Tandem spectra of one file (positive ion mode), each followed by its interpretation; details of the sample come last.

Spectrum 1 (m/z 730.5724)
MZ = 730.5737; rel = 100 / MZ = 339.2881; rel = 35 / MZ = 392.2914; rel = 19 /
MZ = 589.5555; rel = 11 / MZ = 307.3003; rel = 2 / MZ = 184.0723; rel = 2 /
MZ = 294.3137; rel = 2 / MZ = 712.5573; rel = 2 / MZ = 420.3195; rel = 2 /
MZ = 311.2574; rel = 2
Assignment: The ion is C41H81NO7P+. Class: Glycerophospholipids. (p = 1.00). RT = 7.8 min.
Fragment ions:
  184.0723 C5H15NO4P+
  294.3137 C20H40N+
  307.3003 C21H39O+
  311.2574 C19H35O3+
  339.2881 C21H39O3+
  392.2914 C20H43NO4P+
  589.5555 C39H73O3+ loss of C2H8NO4P
  730.5737 C41H81NO7P+ precursor

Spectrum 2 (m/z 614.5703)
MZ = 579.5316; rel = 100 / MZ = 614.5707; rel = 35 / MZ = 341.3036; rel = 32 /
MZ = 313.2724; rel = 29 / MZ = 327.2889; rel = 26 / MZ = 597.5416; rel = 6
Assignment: DG 34:0, C37H72O5, [M+NH4]+; diacylglycerol by its class-specific fragments. RT = 8.4 min.
Fragment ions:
  313.2724 C19H37O3+
  327.2889 C20H39O3+
  341.3036 C21H41O3+
  579.5316 C37H71O4+ loss of H2O + NH3
  597.5416 C37H73O5+ loss of NH3
  614.5707 C37H76NO5+ precursor

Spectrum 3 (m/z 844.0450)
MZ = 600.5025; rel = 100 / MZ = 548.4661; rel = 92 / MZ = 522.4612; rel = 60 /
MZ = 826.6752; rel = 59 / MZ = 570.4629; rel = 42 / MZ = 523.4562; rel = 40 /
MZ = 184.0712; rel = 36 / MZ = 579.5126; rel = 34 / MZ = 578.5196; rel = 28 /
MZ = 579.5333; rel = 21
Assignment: No annotation. RT = 10.1 min

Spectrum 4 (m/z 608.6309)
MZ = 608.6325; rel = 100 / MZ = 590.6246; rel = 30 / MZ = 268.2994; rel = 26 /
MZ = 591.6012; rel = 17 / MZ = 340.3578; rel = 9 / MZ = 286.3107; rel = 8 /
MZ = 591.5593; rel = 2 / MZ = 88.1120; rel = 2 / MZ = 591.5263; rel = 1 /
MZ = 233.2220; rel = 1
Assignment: Ion C40H82NO2+, likely [M+H]+ of C40H81NO2; structure open. (p = 0.98). RT = 8.9 min.
Fragment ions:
  88.1120 C5H14N+
  268.2994 C18H38N+
  286.3107 C18H40NO+
  340.3578 C22H46NO+
  590.6246 C40H80NO+ loss of H2O
  608.6325 C40H82NO2+ precursor
Chance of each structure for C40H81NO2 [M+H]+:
  N-[(2S,3R)-3-hydroxyoctadecan-2-yl]docosanamide, CCCCCCCCCCCCCCCCCCCCCC(=O)NC(C)C(O)CCCCCCCCCCCCCCC, p=0.30
  CCCCCCCCCCCCCCCCCCCCCC(=O)NC(CO)CCCCCCCCCCCCCCCC (in silico), p=0.05
  not listed, p=0.65

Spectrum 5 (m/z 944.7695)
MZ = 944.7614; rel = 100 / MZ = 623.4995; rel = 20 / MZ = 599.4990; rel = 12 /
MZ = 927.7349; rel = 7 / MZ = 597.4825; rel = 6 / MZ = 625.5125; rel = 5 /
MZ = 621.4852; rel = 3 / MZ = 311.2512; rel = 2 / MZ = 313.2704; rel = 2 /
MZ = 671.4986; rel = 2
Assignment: Precursor ion composition C61H102NO6+; no structure assigned. RT = 10.0 min.
Fragment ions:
  621.4852 C41H65O4+
  623.4995 C41H67O4+
  944.7614 C61H102NO6+ precursor

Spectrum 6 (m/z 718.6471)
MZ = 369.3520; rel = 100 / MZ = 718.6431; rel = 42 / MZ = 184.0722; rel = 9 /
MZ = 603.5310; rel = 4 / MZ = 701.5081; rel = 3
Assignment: Fragments are those of a cholesteryl ester. Mass fits CE 22:4, C49H80O2, as [M+NH4]+. RT = 10.8 min.
Fragment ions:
  369.3520 C27H45+
  718.6431 C49H84NO2+ precursor

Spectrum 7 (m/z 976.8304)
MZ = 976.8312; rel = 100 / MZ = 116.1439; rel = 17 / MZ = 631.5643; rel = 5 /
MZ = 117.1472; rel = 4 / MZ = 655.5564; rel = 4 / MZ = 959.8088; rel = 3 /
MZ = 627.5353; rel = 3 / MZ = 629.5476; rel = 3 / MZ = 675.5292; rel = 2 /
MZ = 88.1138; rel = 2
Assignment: The ion is C63H110NO6+. (p = 0.94). RT = 10.6 min.
Fragment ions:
  627.5353 C41H71O4+
  629.5476 C41H73O4+
  631.5643 C41H75O4+
  655.5564 C42H73NO4+•
  959.8088 C63H107O6+ loss of NH3
  976.8312 C63H110NO6+ precursor

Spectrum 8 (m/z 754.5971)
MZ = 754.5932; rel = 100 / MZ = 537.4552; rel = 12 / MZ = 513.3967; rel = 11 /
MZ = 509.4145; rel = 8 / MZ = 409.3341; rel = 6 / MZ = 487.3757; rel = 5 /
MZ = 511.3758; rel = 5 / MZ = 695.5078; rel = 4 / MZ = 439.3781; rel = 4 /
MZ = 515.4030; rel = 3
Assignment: Level 4: C47H80NO6+. RT = 8.4 min.
Fragment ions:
  409.3341 C28H43NO+•
  439.3781 C27H51O4+
  487.3757 C31H51O4+
  511.3758 C33H51O4+
  513.3967 C33H53O4+
  537.4552 C36H59NO2+•
  754.5932 C47H80NO6+ precursor

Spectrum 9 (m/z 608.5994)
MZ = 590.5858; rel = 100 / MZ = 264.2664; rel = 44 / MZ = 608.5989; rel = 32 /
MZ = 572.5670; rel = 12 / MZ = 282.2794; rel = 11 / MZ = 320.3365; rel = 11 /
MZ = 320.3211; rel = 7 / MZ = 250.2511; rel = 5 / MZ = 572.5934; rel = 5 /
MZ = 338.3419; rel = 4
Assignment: Lipid: Cer 18:1;O2/21:0 (C39H77NO3, [M+H]+). RT = 8.2 min.
Fragment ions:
  282.2794 C18H36NO+
  338.3419 C22H44NO+
  590.5858 C39H76NO2+ loss of H2O
  608.5989 C39H78NO3+ precursor

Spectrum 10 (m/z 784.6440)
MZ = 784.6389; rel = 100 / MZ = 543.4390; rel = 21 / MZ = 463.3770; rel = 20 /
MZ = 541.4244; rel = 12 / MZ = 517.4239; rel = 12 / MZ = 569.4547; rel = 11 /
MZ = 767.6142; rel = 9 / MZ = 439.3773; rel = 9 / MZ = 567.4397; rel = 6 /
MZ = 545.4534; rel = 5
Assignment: triacylglycerol; TG 46:6; C49H82O6; [M+NH4]+. RT = 9.0 min.
Fragment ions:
  439.3773 C27H51O4+
  463.3770 C29H51O4+
  517.4239 C33H57O4+
  541.4244 C35H57O4+
  543.4390 C35H59O4+
  545.4534 C35H61O4+
  567.4397 C37H59O4+
  569.4547 C37H61O4+
  767.6142 C49H83O6+ loss of NH3
  784.6389 C49H86NO6+ precursor

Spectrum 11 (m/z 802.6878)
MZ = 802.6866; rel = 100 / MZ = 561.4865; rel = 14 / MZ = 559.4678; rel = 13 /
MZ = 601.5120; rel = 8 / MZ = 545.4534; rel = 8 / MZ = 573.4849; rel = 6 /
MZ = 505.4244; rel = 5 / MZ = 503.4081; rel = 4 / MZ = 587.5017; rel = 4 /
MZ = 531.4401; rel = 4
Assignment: Lipid: TG 47:4 (C50H88O6, [M+NH4]+). Only the total of carbons and double bonds is known. RT = 9.6 min.
Fragment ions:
  503.4081 C32H55O4+
  505.4244 C32H57O4+
  531.4401 C34H59O4+
  545.4534 C35H61O4+
  561.4865 C36H65O4+
  573.4849 C37H65O4+
  587.5017 C38H67O4+
  802.6866 C50H92NO6+ precursor

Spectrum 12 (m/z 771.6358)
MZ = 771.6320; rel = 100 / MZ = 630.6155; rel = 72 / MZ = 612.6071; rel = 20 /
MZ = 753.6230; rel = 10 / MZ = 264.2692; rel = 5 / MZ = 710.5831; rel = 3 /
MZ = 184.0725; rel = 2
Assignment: Ion C44H88N2O6P+, likely [M+H]+ of C44H87N2O6P; structure open. Class: Organic phosphoric acids and derivatives. (p = 0.99). RT = 7.8 min.
Fragment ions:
  264.2692 C18H34N+
  612.6071 C42H78NO+ loss of C2H10NO5P
  630.6155 C42H80NO2+ loss of C2H8NO4P
  710.5831 C42H81NO5P+ loss of C2H7NO
  753.6230 C44H86N2O5P+ loss of H2O
  771.6320 C44H88N2O6P+ precursor

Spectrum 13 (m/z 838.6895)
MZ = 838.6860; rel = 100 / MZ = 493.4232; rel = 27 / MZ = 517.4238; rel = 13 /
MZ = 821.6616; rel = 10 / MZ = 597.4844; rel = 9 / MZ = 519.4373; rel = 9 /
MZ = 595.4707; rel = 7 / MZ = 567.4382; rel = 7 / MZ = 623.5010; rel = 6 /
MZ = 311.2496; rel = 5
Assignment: triacylglycerol; TG 50:7; C53H88O6; [M+NH4]+. RT = 9.4 min.
Fragment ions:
  493.4232 C31H57O4+
  517.4238 C33H57O4+
  567.4382 C37H59O4+
  595.4707 C39H63O4+
  597.4844 C39H65O4+
  623.5010 C41H67O4+
  821.6616 C53H89O6+ loss of NH3
  838.6860 C53H92NO6+ precursor

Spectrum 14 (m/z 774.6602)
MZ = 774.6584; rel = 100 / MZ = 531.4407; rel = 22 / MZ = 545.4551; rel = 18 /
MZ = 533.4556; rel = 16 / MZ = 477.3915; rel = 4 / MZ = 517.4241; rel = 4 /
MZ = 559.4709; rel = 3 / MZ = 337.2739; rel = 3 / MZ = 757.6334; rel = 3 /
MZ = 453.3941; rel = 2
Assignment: Lipid: TG 45:4 (C48H84O6, [M+NH4]+). RT = 9.3 min.
Fragment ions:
  337.2739 C21H37O3+
  453.3941 C28H53O4+
  477.3915 C30H53O4+
  517.4241 C33H57O4+
  531.4407 C34H59O4+
  533.4556 C34H61O4+
  545.4551 C35H61O4+
  559.4709 C36H63O4+
  757.6334 C48H85O6+ loss of NH3
  774.6584 C48H88NO6+ precursor

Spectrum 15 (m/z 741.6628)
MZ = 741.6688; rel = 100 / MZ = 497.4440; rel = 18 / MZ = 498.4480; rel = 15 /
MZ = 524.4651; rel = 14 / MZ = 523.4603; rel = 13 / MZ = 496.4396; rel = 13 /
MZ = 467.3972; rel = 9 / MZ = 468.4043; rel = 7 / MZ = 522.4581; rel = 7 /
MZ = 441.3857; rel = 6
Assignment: No annotation. RT = 9.5 min

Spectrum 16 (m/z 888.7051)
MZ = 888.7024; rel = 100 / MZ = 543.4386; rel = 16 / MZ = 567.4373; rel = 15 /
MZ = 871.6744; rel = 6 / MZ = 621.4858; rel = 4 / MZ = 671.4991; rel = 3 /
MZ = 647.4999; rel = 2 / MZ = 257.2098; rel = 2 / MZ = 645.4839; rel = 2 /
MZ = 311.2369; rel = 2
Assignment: Level 3: TG 54:10 | C57H90O6 | [M+NH4]+. RT = 9.4 min.
Fragment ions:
  257.2098 C15H29O3+
  311.2369 C22H31O+
  543.4386 C35H59O4+
  567.4373 C37H59O4+
  621.4858 C41H65O4+
  645.4839 C43H65O4+
  647.4999 C43H67O4+
  671.4991 C45H67O4+
  888.7024 C57H94NO6+ precursor

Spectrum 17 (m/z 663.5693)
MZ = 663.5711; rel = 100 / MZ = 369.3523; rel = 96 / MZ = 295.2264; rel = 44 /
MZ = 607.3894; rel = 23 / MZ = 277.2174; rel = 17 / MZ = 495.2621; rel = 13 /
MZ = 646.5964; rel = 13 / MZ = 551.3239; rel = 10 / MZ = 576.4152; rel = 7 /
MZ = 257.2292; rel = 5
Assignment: Ion C45H75O3+, likely [M+H]+ of C45H74O3; structure open. Class: Steroids and steroid derivatives. (p = 0.93). RT = 9.4 min.
Fragment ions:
  277.2174 C18H29O2+
  295.2264 C18H31O3+
  369.3523 C27H45+
  663.5711 C45H75O3+ precursor

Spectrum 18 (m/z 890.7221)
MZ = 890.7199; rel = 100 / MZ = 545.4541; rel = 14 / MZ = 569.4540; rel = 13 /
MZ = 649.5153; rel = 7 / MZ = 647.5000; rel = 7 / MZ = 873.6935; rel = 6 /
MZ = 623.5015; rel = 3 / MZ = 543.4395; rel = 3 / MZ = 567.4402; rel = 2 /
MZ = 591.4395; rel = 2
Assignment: Level 3: TG 54:9 | C57H92O6 | [M+NH4]+. RT = 9.7 min.
Fragment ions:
  543.4395 C35H59O4+
  545.4541 C35H61O4+
  567.4402 C37H59O4+
  569.4540 C37H61O4+
  591.4395 C39H59O4+
  623.5015 C41H67O4+
  647.5000 C43H67O4+
  649.5153 C43H69O4+
  873.6935 C57H93O6+ loss of NH3
  890.7199 C57H96NO6+ precursor

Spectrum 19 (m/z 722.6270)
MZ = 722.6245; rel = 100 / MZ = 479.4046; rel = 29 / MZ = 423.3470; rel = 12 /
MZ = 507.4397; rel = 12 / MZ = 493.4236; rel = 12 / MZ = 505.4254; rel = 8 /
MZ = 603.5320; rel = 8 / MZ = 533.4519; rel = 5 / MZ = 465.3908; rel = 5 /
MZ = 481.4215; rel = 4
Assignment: [M+NH4]+ of TG 41:2, C44H80O6 (rule-based lipid annotation). RT = 9.1 min.
Fragment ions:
  423.3470 C26H47O4+
  465.3908 C29H53O4+
  493.4236 C31H57O4+
  505.4254 C32H57O4+
  507.4397 C32H59O4+
  603.5320 C39H71O4+ loss of C5H13NO2
  722.6245 C44H84NO6+ precursor

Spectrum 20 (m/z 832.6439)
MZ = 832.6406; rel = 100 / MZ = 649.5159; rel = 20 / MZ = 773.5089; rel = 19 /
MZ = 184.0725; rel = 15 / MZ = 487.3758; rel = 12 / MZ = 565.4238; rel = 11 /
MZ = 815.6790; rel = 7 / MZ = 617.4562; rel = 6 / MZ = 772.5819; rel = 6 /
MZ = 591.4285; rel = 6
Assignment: Precursor ion composition C53H86NO6+; no structure assigned. RT = 8.8 min.
Fragment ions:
  184.0725 C9H12O4+•
  487.3758 C31H51O4+
  565.4238 C37H57O4+
  591.4285 C38H57NO4+•
  617.4562 C41H61O4+
  649.5159 C43H69O4+ loss of C10H17NO2
  832.6406 C53H86NO6+ precursor

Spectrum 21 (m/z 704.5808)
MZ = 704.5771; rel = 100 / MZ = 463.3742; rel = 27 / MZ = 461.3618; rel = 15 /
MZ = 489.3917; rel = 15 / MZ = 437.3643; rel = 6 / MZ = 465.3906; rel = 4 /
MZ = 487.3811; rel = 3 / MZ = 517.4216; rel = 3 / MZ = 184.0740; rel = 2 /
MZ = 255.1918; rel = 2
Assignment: triacylglycerol; TG 40:4; C43H74O6; [M+NH4]+. RT = 8.4 min.
Fragment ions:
  437.3643 C27H49O4+
  461.3618 C29H49O4+
  489.3917 C31H53O4+
  704.5771 C43H78NO6+ precursor

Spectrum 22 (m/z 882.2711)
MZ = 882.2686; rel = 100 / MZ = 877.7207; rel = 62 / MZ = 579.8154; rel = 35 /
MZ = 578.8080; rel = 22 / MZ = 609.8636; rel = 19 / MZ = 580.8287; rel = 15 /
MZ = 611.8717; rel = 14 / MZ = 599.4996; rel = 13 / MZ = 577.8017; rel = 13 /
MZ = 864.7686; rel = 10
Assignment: Unknown. RT = 10.2 min

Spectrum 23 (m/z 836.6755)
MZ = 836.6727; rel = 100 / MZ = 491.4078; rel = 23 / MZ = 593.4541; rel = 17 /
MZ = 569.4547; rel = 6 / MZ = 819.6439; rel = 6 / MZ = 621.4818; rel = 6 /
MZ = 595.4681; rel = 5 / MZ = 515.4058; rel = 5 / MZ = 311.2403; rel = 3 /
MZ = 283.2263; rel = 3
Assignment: triacylglycerol; TG 50:8; C53H86O6; [M+NH4]+. RT = 9.2 min.
Fragment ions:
  283.2263 C17H31O3+
  491.4078 C31H55O4+
  569.4547 C37H61O4+
  593.4541 C39H61O4+
  836.6727 C53H90NO6+ precursor

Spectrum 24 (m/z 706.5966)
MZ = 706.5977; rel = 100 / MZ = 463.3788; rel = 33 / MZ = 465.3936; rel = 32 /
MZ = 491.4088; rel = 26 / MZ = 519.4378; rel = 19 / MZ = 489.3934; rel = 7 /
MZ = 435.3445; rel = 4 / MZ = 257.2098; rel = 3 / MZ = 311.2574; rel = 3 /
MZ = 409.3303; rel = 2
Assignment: Level 3: TG 40:3 | C43H76O6 | [M+NH4]+. RT = 8.6 min.
Fragment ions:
  257.2098 C15H29O3+
  311.2574 C19H35O3+
  409.3303 C25H45O4+
  435.3445 C27H47O4+
  463.3788 C29H51O4+
  465.3936 C29H53O4+
  489.3934 C31H53O4+
  491.4088 C31H55O4+
  519.4378 C33H59O4+ loss of C10H21NO2
  706.5977 C43H80NO6+ precursor

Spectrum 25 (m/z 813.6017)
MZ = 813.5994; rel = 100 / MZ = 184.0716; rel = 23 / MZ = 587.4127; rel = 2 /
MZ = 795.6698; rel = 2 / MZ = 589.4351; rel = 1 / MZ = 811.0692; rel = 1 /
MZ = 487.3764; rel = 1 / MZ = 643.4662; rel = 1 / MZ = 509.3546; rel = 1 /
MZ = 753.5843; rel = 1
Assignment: Not annotated. RT = 8.8 min

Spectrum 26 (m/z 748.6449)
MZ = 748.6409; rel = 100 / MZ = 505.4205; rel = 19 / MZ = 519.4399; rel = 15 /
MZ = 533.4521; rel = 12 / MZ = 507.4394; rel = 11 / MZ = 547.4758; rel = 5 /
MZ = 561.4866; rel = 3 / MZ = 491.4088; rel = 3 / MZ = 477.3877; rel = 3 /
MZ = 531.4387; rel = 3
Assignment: triacylglycerol; TG 43:3; C46H82O6; [M+NH4]+. RT = 9.2 min.
Fragment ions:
  491.4088 C31H55O4+
  507.4394 C32H59O4+
  519.4399 C33H59O4+
  531.4387 C34H59O4+
  561.4866 C36H65O4+ loss of C10H21NO2
  748.6409 C46H86NO6+ precursor

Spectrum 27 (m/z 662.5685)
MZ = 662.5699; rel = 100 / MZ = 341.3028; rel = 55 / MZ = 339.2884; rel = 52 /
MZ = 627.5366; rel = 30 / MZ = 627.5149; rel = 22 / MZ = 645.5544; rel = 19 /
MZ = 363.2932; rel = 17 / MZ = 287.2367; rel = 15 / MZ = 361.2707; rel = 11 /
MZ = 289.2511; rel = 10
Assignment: The ion is C41H76NO5+. Class: Glycerolipids. (p = 1.00). RT = 8.0 min.
Fragment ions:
  287.2367 C20H31O+
  289.2511 C20H33O+
  339.2884 C21H39O3+
  341.3028 C21H41O3+
  363.2932 C26H37N+•
  627.5366 C41H71O4+ loss of H2O + NH3
  662.5699 C41H76NO5+ precursor

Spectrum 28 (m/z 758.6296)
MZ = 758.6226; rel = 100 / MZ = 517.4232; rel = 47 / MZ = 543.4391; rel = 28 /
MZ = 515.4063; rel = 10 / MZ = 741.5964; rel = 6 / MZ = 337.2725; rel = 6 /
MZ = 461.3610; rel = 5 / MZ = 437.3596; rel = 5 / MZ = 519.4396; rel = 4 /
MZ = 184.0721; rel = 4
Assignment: triacylglycerol; TG 44:5; C47H80O6; [M+NH4]+. RT = 8.8 min.
Fragment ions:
  337.2725 C21H37O3+
  461.3610 C29H49O4+
  515.4063 C33H55O4+
  517.4232 C33H57O4+
  519.4396 C33H59O4+
  543.4391 C35H59O4+
  758.6226 C47H84NO6+ precursor

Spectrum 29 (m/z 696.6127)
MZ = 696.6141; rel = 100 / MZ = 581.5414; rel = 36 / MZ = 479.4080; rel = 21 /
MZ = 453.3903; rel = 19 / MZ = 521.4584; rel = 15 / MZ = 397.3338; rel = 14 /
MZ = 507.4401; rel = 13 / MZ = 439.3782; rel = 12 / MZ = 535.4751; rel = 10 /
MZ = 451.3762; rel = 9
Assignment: triacylglycerol; TG 39:1; C42H78O6; [M+NH4]+. RT = 8.9 min.
Fragment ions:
  439.3782 C27H51O4+
  451.3762 C28H51O4+
  479.4080 C30H55O4+
  507.4401 C32H59O4+ loss of C10H23NO2
  521.4584 C33H61O4+ loss of C9H21NO2
  535.4751 C34H63O4+ loss of C8H19NO2
  696.6141 C42H82NO6+ precursor

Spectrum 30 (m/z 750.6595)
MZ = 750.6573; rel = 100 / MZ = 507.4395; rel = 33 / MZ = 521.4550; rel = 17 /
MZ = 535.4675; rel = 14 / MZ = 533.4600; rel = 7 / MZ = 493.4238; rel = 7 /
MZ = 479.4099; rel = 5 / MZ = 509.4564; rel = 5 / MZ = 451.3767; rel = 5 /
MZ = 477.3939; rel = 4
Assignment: Lipid: TG 43:2 (C46H84O6, [M+NH4]+). RT = 9.4 min.
Fragment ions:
  451.3767 C28H51O4+
  477.3939 C30H53O4+
  479.4099 C30H55O4+
  493.4238 C31H57O4+
  507.4395 C32H59O4+
  509.4564 C32H61O4+
  521.4550 C33H61O4+
  750.6573 C46H88NO6+ precursor

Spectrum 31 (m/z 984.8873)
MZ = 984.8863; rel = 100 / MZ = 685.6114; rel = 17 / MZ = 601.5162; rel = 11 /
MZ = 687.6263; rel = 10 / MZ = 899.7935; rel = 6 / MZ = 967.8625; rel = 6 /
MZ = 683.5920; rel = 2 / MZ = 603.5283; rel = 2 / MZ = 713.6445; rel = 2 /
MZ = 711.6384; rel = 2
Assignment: Formula only (level 4): ion C63H118NO6+; adduct uncertain. RT = 11.1 min.
Fragment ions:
  601.5162 C39H69O4+
  685.6114 C45H81O4+
  687.6263 C45H83O4+
  713.6445 C47H85O4+
  899.7935 C57H105NO6+•
  967.8625 C63H115O6+ loss of NH3
  984.8863 C63H118NO6+ precursor

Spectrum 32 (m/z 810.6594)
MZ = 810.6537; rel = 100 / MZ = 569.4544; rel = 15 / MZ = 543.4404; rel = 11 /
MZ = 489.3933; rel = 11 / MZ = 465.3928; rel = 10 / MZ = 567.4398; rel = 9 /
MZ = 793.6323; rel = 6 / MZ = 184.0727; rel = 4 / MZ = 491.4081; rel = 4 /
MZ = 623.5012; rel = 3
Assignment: Lipid: TG 48:7 (C51H84O6, [M+NH4]+). RT = 9.1 min.
Fragment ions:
  465.3928 C29H53O4+
  489.3933 C31H53O4+
  491.4081 C31H55O4+
  543.4404 C35H59O4+
  567.4398 C37H59O4+
  569.4544 C37H61O4+
  623.5012 C41H67O4+ loss of C10H21NO2
  793.6323 C51H85O6+ loss of NH3
  810.6537 C51H88NO6+ precursor

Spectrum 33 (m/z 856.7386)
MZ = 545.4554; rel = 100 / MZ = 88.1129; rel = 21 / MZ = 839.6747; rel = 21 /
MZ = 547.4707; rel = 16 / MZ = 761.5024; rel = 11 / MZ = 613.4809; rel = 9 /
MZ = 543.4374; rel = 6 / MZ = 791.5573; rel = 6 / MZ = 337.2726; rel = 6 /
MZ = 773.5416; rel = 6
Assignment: The ion is C54H98NO6+. Class: Glycerolipids. (p = 1.00). RT = 9.2 min.
Fragment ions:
  337.2726 C21H37O3+
  543.4374 C35H59O4+
  545.4554 C35H61O4+
  547.4707 C35H63O4+
  613.4809 C39H65O5+

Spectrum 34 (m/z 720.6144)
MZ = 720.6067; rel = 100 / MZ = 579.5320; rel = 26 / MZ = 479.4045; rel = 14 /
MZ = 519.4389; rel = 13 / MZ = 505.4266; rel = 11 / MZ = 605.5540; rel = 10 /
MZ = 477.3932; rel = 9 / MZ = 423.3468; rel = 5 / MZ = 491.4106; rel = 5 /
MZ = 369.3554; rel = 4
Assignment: Level 4: C44H82NO6+. RT = 8.8 min.
Fragment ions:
  423.3468 C26H47O4+
  477.3932 C30H53O4+
  491.4106 C31H55O4+
  505.4266 C32H57O4+
  519.4389 C33H59O4+
  579.5320 C37H71O4+ loss of C7H11NO2
  605.5540 C42H71NO+•
  720.6067 C44H82NO6+ precursor

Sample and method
Sample origin: Homo sapiens
Method: positive mode
Clinical group: control (non-SIDS death)
Material: postmortem serum
Dataset: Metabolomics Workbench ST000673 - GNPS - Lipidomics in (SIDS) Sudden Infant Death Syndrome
Tags: Metabolomics Workbench, ST000673, MS analysis
